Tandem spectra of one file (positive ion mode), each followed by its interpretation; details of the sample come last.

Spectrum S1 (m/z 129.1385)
VS 70-100%: 112.1121 [C7H14N+ loss of NH3] | S 30-70%: 84.0445 84.0809 [C5H10N+ loss of C2H7N] 129.1386 [precursor] | M 10-30%: 58.0656 [C3H8N+ loss of C4H9N] 83.0605 | W 0-10%: 70.0654 [C4H8N+ loss of C3H9N] 72.0811 [C4H10N+ loss of C3H7N] 74.0966 [C4H12N+ loss of C3H5N] 113.1155
Annotation?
Ion formula C7H17N2+; adduct and structure open. It comes off at 0.3 min.

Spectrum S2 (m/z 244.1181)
VS 70-100%: 70.0654 [C4H8N+ loss of C7H10O5] | S 30-70%: 84.0808 [C5H10N+ loss of C6H8O5] 208.0973 [C11H14NO3+ loss of 2 H2O] 244.1167 [precursor] | M 10-30%: 86.0965 [C5H12N+ loss of C6H6O5] 100.0757 [C5H10NO+ loss of C6H8O4] 112.0755 [C6H10NO+ loss of C5H8O4] | W 0-10%: 63.0944 84.0445 [C4H6NO+ loss of C7H12O4] 88.0905 116.0709 [C5H10NO2+ loss of C6H8O3] 128.1067 [C7H14NO+ loss of C4H4O4] 196.0963 [C10H14NO3+ loss of CH4O2] 197.1283 226.1082 [C11H16NO4+ loss of H2O]
Identity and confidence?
Tentative composition C11H18NO5+. It comes off at 0.5 min.

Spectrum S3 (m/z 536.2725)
VS 70-100%: 70.0655 [C4H8N+] 279.1336 [C14H19N2O4+] | M 10-30%: 72.0810 [C4H10N+] | W 0-10%: 131.0815 [C5H11N2O2+] 159.0766 [C6H11N2O3+] 168.0090 169.0232 178.0002 502.3046
Which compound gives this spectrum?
Ion C25H38N5O8+, likely [M+H]+ of C25H37N5O8; structure open. It comes off at 2.4 min.

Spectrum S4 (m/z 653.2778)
VS 70-100%: 120.0808 [C8H10N+] | M 10-30%: 86.0967 [C5H12N+] 320.1265 | W 0-10%: 70.0657 72.0811 121.0848 132.1026 173.0547 183.1486 184.8149 201.1241 205.0978 [C11H13N2O2+] 473.9048
Best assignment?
Ion C28H41N6O12+, likely [M+H]+ of C28H40N6O12; structure open. It comes off at 3.0 min.

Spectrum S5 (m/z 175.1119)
VS 70-100%: 175.1113 [precursor] | S 30-70%: 157.1018 [C12H13+ loss of H2O] | M 10-30%: 91.0542 [C7H7+ loss of C5H8O] 105.0702 [C8H9+ loss of C4H6O] 119.0858 [C9H11+ loss of C3H4O] 133.1015 [C10H13+ loss of C2H2O] 147.1170 [C11H15+ loss of CO] | W 0-10%: 59.0498 [C3H7O+ loss of C9H8] 60.0456 65.0356 65.0391 [C5H5+ loss of C7H10O] 65.0930 81.0697 [C6H9+ loss of C6H6O] 89.0578 129.0703 [C10H9+ loss of C2H6O] 131.0854 [C10H11+ loss of C2H4O] 166.1183
Annotation?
Ion formula C12H15O+; adduct and structure open. It comes off at 3.4 min.

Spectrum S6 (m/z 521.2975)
VS 70-100%: 86.0965 [C5H12N+] | S 30-70%: 199.1805 [C11H23N2O+] 277.1176 [C14H17N2O4+] | M 10-30%: 166.0860 [C9H12NO2+] 227.1757 [C12H23N2O2+] 231.1122 [C13H15N2O2+] | W 0-10%: 61.0504 120.0807 [C8H10N+] 131.9528 186.9079 336.9023
Which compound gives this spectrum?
Ion C26H41N4O7+, likely [M+H]+ of C26H40N4O7; structure open. It comes off at 3.4 min.
Possible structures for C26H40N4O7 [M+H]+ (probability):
  CCC(C)C(N)C(=O)NC(C(=O)NC(CCC(=O)O)C(=O)NC(Cc1ccccc1)C(=O)O)C(C)CC (in silico): 11%
  CCC(C)C(N)C(=O)NC(CC(C)C)C(=O)NC(CCC(=O)O)C(=O)NC(Cc1ccccc1)C(=O)O (in silico): 4%
  CCC(C)C(NC(=O)C(N)CC(C)C)C(=O)NC(CCC(=O)O)C(=O)NC(Cc1ccccc1)C(=O)O (in silico): 4%
  none of these: 81%

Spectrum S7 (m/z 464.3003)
VS 70-100%: 307.2414 [C23H31+ loss of C3H11NO6] 325.2513 [C23H33O+ loss of C3H9NO5] 335.2368 [C24H31O+ loss of C2H11NO5] 353.2487 [C24H33O2+ loss of C2H9NO4] | S 30-70%: 81.0704 [C6H9+] 95.0856 [C7H11+] 145.1018 [C11H13+] 199.1490 [C15H19+] 209.1334 [C16H17+] 253.1956 [C19H25+] 317.2271 [C24H29+ loss of C2H13NO6] | M 10-30%: 93.0701 [C7H9+] 109.1016 [C8H13+] 119.0855 [C9H11+] 121.1013 [C9H13+] 123.0808 [C8H11O+] 147.1170 [C11H15+] 157.1018 [C12H13+] 159.1172 [C12H15+] 161.1323 [C12H17+] 185.1317 [C14H17+] 211.1491 [C16H19+] 213.1646 [C16H21+] 251.1803 [C19H23+] 269.1916 [C19H25O+ loss of C7H17NO5] 271.2066 [C19H27O+ loss of C7H15NO5] 297.2575 [C22H33+ loss of C4H9NO6] 428.2803 [C26H38NO4+ loss of 2 H2O]
What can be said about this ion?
Ion C26H42NO6+, likely [M+H]+ of C26H41NO6; structure open. It comes off at 4.2 min.
Possible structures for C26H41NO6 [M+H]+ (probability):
  CC(=CCC(=O)NCC(=O)O)C1CCC2C3C(O)C(O)C4CC(O)CCC4(C)C3CCC12C (in silico): 11%
  none of these: 89%

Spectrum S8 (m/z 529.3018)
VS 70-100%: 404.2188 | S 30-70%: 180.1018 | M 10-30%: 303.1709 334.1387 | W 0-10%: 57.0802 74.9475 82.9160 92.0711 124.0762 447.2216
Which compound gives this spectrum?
Not annotated. It comes off at 5.2 min.

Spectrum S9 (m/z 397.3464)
VS 70-100%: 397.3468 [precursor] | S 30-70%: 81.0702 [C6H9+] 95.0857 [C7H11+] 109.1012 [C8H13+] 111.0806 [C7H11O+] 119.0854 [C9H11+] 147.1170 [C11H15+] 379.3356 [C28H43+ loss of H2O] | M 10-30%: 57.0705 [C4H9+] 83.0857 [C6H11+] 97.0652 [C6H9O+] 97.1013 [C7H13+] 107.0857 [C8H11+] 121.1011 [C9H13+] 123.1168 [C9H15+] 133.1014 [C10H13+] 135.1175 [C10H15+] 137.0964 [C9H13O+] 145.1014 [C11H13+] 171.1172 [C13H15+] 289.2545 | W 0-10%: 69.0704 [C5H9+] 93.0700 [C7H9+] 149.1324 [C11H17+] 161.1328 [C12H17+] 163.1121 [C11H15O+] 306.8106 376.0998
Annotation?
Ion formula C28H45O+; adduct and structure open. It comes off at 8.8 min.

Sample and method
Organism: Rattus
Instrument: Q Exactive
Preparation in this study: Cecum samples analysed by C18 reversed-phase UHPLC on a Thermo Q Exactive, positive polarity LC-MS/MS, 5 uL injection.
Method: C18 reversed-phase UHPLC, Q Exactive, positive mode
Material: cecum
Project: SEED - Rat Cecum
Keywords: SEED, CMI, rat, cecum
Accession: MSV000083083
